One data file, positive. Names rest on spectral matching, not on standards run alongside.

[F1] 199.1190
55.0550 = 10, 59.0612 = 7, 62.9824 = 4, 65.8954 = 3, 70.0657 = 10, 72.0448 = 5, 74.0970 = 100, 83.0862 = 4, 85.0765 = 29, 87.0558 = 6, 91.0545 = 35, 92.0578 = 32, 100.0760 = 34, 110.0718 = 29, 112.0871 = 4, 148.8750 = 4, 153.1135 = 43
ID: The ion is C8H15N4O2+. RT = 585 s.
Assigned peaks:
  55.0550: C4H7+
  59.0612: C2H7N2+
  70.0657: C4H8N+
  72.0448: C3H6NO+
  74.0970: C4H12N+
  83.0862: C6H11+
  85.0765: C4H9N2+
  87.0558: C3H7N2O+
  100.0760: C5H10NO+ (loss of C3H5N3O)
  110.0718: C5H8N3+ (loss of C3H7NO2)
  153.1135: C7H13N4+ (loss of CH2O2)

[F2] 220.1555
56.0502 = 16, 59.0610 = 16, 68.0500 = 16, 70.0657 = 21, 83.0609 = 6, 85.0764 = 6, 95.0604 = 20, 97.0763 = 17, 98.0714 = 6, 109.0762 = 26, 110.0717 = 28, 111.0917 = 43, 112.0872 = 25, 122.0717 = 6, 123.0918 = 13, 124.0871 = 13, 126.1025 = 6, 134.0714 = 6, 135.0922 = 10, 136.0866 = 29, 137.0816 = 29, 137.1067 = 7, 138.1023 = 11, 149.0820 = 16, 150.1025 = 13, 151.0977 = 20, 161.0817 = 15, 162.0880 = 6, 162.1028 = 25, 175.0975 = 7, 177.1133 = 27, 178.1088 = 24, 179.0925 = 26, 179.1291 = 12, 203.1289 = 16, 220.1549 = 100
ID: Level 4: C11H18N5+. RT = 701 s.
Assigned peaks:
  56.0502: C3H6N+
  59.0610: C2H7N2+
  68.0500: C4H6N+
  70.0657: C4H8N+
  83.0609: C4H7N2+
  85.0764: C4H9N2+
  95.0604: C5H7N2+
  97.0763: C5H9N2+
  98.0714: C4H8N3+
  109.0762: C6H9N2+
  110.0717: C5H8N3+
  111.0917: C6H11N2+
  112.0872: C5H10N3+
  122.0717: C6H8N3+ (loss of C5H10N2)
  123.0918: C7H11N2+ (loss of C4H7N3)
  124.0871: C6H10N3+ (loss of C5H8N2)
  126.1025: C6H12N3+ (loss of C5H6N2)
  134.0714: C7H8N3+ (loss of C4H10N2)
  135.0922: C8H11N2+ (loss of C3H7N3)
  136.0866: C7H10N3+ (loss of C4H8N2)
  137.0816: C6H9N4+ (loss of C5H9N)
  137.1067: C8H13N2+ (loss of C3H5N3)
  138.1023: C7H12N3+ (loss of C4H6N2)
  149.0820: C7H9N4+ (loss of C4H9N)
  150.1025: C8H12N3+ (loss of C3H6N2)
  151.0977: C7H11N4+ (loss of C4H7N)
  161.0817: C8H9N4+ (loss of C3H9N)
  162.1028: C9H12N3+ (loss of C2H6N2)
  175.0975: C9H11N4+ (loss of C2H7N)
  178.1088: C8H12N5+ (loss of C3H6)
  179.1291: C9H15N4+ (loss of C2H3N)
  203.1289: C11H15N4+ (loss of NH3)
  220.1549: C11H18N5+ (precursor)

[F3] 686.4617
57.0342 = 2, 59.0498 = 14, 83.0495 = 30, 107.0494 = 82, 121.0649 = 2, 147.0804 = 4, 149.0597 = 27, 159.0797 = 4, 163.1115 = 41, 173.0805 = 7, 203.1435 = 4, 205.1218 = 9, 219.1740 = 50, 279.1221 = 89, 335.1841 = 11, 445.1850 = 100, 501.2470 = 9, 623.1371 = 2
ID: Likely formula C40H60O8 ([M+NH4]+, ion C40H64NO8+). RT = 527 s.
Assigned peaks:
  59.0498: C3H7O+
  83.0495: C5H7O+
  107.0494: C7H7O+
  149.0597: C9H9O2+
  163.1115: C11H15O+
  173.0805: C8H13O4+
  205.1218: C13H17O2+
  219.1740: C15H23O+
  279.1221: C15H19O5+
  335.1841: C19H27O5+
  445.1850: C24H29O8+
  501.2470: C28H37O8+
Possible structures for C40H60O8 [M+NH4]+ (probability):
  19% CC(C)(C)c1cc(CCC(=O)OCC2(COC(=O)CCc3cc(C(C)(C)C)c(O)c(C(C)(C)C)c3)COCOC2)cc(C(C)(C)C)c1O (in silico)
  5% CC(COC=O)(COC(=O)CCc1cc(C(C)(C)C)c(O)c(C(C)(C)C)c1)COC(=O)CCc1cc(C(C)(C)C)c(O)c(C(C)(C)C)c1
  76% other

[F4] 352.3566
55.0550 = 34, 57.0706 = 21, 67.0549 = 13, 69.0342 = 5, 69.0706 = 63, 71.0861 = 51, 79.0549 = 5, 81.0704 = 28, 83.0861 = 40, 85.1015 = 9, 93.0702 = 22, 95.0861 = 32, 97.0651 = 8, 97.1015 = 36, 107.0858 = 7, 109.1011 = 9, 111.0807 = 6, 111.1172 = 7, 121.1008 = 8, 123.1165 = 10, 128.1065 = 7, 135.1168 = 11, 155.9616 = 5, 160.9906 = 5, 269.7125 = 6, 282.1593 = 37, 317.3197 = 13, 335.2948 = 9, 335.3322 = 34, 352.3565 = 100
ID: The ion is C23H46NO+. RT = 569 s.
Assigned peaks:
  55.0550: C4H7+
  57.0706: C4H9+
  67.0549: C5H7+
  69.0342: C4H5O+
  69.0706: C5H9+
  71.0861: C5H11+
  79.0549: C6H7+
  81.0704: C6H9+
  83.0861: C6H11+
  85.1015: C6H13+
  93.0702: C7H9+
  95.0861: C7H11+
  97.0651: C6H9O+
  97.1015: C7H13+
  107.0858: C8H11+
  109.1011: C8H13+
  111.0807: C7H11O+
  111.1172: C8H15+
  121.1008: C9H13+
  123.1165: C9H15+
  128.1065: C7H14NO+
  135.1168: C10H15+
  317.3197: C23H41+ (loss of H2O + NH3)
  335.3322: C23H43O+ (loss of NH3)
  352.3565: C23H46NO+ (precursor)

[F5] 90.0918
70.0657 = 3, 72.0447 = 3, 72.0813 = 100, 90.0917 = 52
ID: Likely formula C4H11NO ([M+H]+, ion C4H12NO+). Likely class: Organonitrogen compounds. RT = 524 s.
Assigned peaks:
  72.0813: C4H10N+ (loss of H2O)
  90.0917: C4H12NO+ (precursor)
Possible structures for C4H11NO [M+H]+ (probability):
  47% Dimethylethanolamine, CN(C)CCO
  53% other

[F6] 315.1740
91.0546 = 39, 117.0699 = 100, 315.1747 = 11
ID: The ion is C23H23O+. RT = 439 s.
Assigned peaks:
  91.0546: C7H7+
  117.0699: C9H9+
  315.1747: C23H23O+ (precursor)
Possible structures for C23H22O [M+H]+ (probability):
  33% 1,3,5-triphenylpentan-1-one, O=C(CC(CCc1ccccc1)c1ccccc1)c1ccccc1
  67% other

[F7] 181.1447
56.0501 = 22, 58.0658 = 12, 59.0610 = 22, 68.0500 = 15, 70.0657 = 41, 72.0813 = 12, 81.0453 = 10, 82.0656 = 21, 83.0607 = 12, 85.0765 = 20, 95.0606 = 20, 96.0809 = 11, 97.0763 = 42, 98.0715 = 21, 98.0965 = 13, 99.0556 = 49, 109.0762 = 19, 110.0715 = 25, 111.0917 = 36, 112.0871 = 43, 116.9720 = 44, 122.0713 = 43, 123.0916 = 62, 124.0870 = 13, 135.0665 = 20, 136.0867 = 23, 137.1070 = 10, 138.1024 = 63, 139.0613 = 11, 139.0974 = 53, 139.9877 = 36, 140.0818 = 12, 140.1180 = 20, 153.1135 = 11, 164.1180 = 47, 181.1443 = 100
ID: Tentative composition C9H17N4+. RT = 646 s.
Assigned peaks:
  56.0501: C3H6N+
  58.0658: C3H8N+
  59.0610: C2H7N2+
  68.0500: C4H6N+
  70.0657: C4H8N+
  72.0813: C4H10N+
  81.0453: C4H5N2+
  82.0656: C5H8N+ (loss of C4H9N3)
  83.0607: C4H7N2+ (loss of C5H10N2)
  85.0765: C4H9N2+ (loss of C5H8N2)
  95.0606: C5H7N2+ (loss of C4H10N2)
  96.0809: C6H10N+ (loss of C3H7N3)
  97.0763: C5H9N2+ (loss of C4H8N2)
  98.0715: C4H8N3+ (loss of C5H9N)
  98.0965: C6H12N+ (loss of C3H5N3)
  109.0762: C6H9N2+ (loss of C3H8N2)
  110.0715: C5H8N3+ (loss of C4H9N)
  111.0917: C6H11N2+ (loss of C3H6N2)
  112.0871: C5H10N3+ (loss of C4H7N)
  122.0713: C6H8N3+ (loss of C3H9N)
  123.0916: C7H11N2+ (loss of C2H6N2)
  124.0870: C6H10N3+ (loss of C3H7N)
  136.0867: C7H10N3+ (loss of C2H7N)
  137.1070: C8H13N2+ (loss of CH4N2)
  138.1024: C7H12N3+ (loss of C2H5N)
  139.0974: C6H11N4+ (loss of C3H6)
  140.1180: C7H14N3+ (loss of C2H3N)
  153.1135: C7H13N4+ (loss of C2H4)
  164.1180: C9H14N3+ (loss of NH3)
  181.1443: C9H17N4+ (precursor)

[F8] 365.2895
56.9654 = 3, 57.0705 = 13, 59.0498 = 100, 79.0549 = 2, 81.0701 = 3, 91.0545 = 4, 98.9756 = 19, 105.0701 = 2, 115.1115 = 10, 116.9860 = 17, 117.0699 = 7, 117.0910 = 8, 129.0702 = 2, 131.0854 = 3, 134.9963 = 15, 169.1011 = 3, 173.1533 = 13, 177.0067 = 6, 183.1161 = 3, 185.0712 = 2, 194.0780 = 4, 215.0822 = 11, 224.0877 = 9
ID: Likely formula C19H40O6 ([M+H]+, ion C19H41O6+). Likely class: Organooxygen compounds. RT = 345 s.
Assigned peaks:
  57.0705: C4H9+
  59.0498: C3H7O+
  115.1115: C7H15O+
  117.0699: C9H9+
  117.0910: C6H13O2+
  173.1533: C10H21O2+
Possible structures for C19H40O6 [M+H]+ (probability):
  7% 5,8,11,14-tetramethyl-4,7,10,13,16-pentaoxaicosan-2-ol, CCCCOCC(C)OCC(C)OCC(C)OCC(C)OCC(C)O
  6% CCCCOC(C)COC(C)COC(C)COC(C)COC(C)CO
  87% other

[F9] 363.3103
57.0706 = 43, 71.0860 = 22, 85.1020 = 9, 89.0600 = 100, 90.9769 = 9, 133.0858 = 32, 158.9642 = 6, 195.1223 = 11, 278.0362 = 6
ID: Formula C20H42O5, ion [M+H]+. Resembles 3,6,9,12-Tetraoxatetracosan-1-ol (CCCCCCCCCCCCOCCOCCOCCOCCO) but not peak for peak; possibly an isomer. Branching and double-bond position are not determined by this spectrum. RT = 436 s.
Assigned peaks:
  57.0706: C4H9+
  71.0860: C5H11+
  85.1020: C6H13+
  195.1223: C8H19O5+

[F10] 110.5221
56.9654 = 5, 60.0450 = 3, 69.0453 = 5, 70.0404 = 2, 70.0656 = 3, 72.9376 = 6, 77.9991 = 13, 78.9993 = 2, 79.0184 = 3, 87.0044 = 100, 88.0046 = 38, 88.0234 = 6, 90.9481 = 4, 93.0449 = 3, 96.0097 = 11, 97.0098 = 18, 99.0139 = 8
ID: No annotation. RT = 453 s

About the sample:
Mass spectrometer: Q Exactive Plus
Setting: city: Harrah
Method: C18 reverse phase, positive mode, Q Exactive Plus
State: OK
Material: backyard soil
Extract: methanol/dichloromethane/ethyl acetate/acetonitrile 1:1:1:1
Project: Universtiy of Oklahoma USA soils 2019
Tags: soil, citizen science
Repository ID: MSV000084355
